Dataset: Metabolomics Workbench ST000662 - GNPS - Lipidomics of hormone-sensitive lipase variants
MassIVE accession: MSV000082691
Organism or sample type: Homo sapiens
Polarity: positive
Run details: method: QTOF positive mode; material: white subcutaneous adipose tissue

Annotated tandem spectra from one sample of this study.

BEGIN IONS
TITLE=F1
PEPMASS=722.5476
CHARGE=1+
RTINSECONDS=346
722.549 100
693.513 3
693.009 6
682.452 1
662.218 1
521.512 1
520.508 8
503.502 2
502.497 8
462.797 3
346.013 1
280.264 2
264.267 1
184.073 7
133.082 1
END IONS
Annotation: Composition C40H78NNaO6P+; not identified further. This ion alone may not settle the call. Confidence 0.97.

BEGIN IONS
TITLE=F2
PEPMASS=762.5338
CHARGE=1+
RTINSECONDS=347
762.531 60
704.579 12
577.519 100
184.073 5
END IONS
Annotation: Main product ions: 577.519 C37H69O4+, 184.073 C5H15NO4P+. Composition C40H77NO10P+; not identified further. Class: Glycerophospholipids. Confidence 1.00.

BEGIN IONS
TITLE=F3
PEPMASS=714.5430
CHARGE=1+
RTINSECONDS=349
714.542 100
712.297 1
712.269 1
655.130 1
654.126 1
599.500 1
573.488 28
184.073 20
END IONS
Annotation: Fragment formulas: 573.488 C37H65O4+, 184.073 C5H15NO4P+. Lipid: PC O-32:3 (C40H76NO7P, [M+H]+).

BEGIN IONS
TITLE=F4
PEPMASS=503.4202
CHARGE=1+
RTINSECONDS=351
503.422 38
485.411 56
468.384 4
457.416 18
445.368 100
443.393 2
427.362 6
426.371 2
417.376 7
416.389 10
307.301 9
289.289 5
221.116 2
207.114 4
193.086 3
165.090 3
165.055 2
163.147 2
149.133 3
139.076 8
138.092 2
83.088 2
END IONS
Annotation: Assigned ions: 485.411 C31H53N2O2+, 457.416 C30H53N2O+, 445.368 C29H49O3+, 416.389 C28H50NO+, 307.301 C21H39O+, 139.076 C8H11O2+. C31H55N2O3+ fits the precursor and fragments; [M+H]+ of C31H54N2O3. Structure not assigned.

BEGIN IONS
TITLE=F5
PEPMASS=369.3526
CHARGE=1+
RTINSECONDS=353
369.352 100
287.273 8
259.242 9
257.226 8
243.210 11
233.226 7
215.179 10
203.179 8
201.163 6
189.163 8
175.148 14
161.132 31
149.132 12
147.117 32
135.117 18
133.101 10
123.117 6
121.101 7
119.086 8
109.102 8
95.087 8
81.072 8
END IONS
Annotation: Peaks explained: 243.210 C18H27+, 175.148 C13H19+, 161.132 C12H17+, 149.132 C11H17+, 147.117 C11H15+, 135.117 C10H15+. Composition C27H45+; not identified further. Class: Steroids and steroid derivatives. Confidence 1.00.

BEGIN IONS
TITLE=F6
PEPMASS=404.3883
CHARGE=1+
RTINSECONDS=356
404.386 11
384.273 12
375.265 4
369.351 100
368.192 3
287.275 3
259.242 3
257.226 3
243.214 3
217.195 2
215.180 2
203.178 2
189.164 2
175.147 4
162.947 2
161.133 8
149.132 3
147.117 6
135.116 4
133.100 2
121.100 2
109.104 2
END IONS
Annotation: Assigned ions: 369.351 C27H45+, 161.133 C12H17+, 147.117 C11H15+. Composition C27H50NO+; not identified further. Class: Steroids and steroid derivatives. Confidence 0.98.

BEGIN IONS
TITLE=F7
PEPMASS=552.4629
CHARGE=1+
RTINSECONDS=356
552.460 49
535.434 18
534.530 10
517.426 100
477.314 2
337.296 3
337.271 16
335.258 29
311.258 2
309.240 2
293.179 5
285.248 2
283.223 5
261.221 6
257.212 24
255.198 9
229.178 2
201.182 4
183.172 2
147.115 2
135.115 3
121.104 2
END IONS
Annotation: Assigned ions: 517.426 C33H57O4+, 335.258 C21H35O3+. [M+NH4]+ of DG 30:3, C33H58O5 (rule-based lipid annotation).

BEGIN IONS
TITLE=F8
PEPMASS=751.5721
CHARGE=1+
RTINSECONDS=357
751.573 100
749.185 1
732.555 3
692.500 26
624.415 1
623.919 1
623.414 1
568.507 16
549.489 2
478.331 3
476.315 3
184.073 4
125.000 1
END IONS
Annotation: Lipid SM 36:2;O2 (C41H81N2O6P, [M+Na]+); chains and positions are not fixed. Confidence 0.94.

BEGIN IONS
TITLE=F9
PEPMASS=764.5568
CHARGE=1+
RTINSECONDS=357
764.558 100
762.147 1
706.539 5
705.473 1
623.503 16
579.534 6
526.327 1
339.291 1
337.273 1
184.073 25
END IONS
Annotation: Assigned ions: 579.534 C37H71O4+, 184.073 C5H15NO4P+. ether phosphatidylcholine; PC O-36:6; C44H78NO7P; [M+H]+.

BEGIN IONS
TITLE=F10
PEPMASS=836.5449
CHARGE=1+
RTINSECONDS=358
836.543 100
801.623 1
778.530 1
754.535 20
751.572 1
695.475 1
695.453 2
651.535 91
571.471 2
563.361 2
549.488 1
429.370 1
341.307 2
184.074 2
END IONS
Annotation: phosphatidylserine; PS 40:6; C46H78NO10P; [M+H]+.

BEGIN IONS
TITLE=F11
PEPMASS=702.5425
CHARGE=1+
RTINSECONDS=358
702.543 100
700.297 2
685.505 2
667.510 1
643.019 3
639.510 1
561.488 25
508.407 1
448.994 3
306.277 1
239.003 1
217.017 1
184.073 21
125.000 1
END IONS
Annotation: Fragments: 561.488 C36H65O4+, 184.073 C5H15NO4P+, 125.000 C2H6O4P+. Composition C39H77NO7P+; not identified further. Class: Glycerophospholipids. Confidence 0.99.

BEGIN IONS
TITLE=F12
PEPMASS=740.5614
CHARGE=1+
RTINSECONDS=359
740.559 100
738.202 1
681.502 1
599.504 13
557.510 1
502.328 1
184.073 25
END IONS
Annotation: Peaks explained: 599.504 C39H67O4+, 184.073 C5H15NO4P+. Lipid: PC O-34:4 (C42H78NO7P, [M+H]+). Sum composition; the individual chains are not resolved.

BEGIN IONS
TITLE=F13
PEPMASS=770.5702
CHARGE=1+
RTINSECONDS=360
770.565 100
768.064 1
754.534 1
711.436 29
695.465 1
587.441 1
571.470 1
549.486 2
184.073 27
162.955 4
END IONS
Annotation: Peaks explained: 571.470 C37H63O4+, 549.486 C35H65O4+, 184.073 C5H15NO4P+. Formula only (level 4): ion C43H81NO8P+; adduct uncertain.

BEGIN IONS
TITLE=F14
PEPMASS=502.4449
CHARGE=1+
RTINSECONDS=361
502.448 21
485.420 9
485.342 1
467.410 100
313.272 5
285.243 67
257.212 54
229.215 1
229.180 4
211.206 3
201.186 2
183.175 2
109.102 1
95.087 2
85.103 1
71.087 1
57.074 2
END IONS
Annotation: Main product ions: 485.420 C29H57O5+, 467.410 C29H55O4+, 313.272 C19H37O3+, 285.243 C17H33O3+, 257.212 C15H29O3+, 229.180 C13H25O3+. [M+NH4]+ of DG 12:0_14:0, C29H56O5 (rule-based lipid annotation).

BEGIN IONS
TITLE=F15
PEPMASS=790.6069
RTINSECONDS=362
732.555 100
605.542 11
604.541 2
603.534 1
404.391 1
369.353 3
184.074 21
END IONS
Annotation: Unknown.

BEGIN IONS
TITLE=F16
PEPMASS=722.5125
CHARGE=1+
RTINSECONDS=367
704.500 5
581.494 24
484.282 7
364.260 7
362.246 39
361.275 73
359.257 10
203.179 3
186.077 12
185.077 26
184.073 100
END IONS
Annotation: Assigned ions: 364.260 C18H39NO4P+, 361.275 C23H37O3+, 359.257 C23H35O3+, 184.073 C5H15NO4P+. Composition C41H73NO7P+; not identified further. Class: Glycerophospholipids. Confidence 0.99.

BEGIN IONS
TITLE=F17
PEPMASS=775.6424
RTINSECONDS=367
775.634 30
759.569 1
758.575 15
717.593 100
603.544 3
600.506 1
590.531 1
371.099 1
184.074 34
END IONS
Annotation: No confident match or formula.

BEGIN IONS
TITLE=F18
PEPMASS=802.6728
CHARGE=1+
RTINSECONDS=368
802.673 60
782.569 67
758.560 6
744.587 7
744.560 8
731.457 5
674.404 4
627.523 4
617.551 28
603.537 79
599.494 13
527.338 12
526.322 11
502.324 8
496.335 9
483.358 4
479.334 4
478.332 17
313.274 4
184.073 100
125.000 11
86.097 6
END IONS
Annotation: Peaks explained: 478.332 C24H49NO6P+, 184.073 C5H15NO4P+. Lipid: PC O-38:1 (C46H92NO7P, [M+H]+). Sum composition; the individual chains are not resolved.

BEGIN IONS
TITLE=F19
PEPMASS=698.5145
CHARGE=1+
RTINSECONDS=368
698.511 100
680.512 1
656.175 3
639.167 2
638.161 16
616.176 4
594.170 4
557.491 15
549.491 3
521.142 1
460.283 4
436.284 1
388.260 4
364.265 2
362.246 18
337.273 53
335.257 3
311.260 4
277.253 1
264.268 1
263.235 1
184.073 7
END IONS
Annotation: Fragment formulas: 557.491 C37H65O3+, 337.273 C21H37O3+, 184.073 C5H15NO4P+. Composition C39H73NO7P+; not identified further. Class: Glycerophospholipids. Confidence 0.97.

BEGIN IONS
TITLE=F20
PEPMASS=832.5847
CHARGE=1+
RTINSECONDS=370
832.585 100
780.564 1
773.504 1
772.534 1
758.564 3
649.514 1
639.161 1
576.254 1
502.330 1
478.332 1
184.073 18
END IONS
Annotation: Peaks explained: 502.330 C26H49NO6P+, 184.073 C5H15NO4P+. Fragments are those of a phosphatidylcholine. Mass fits PC 40:7, C48H82NO8P, as [M+H]+.
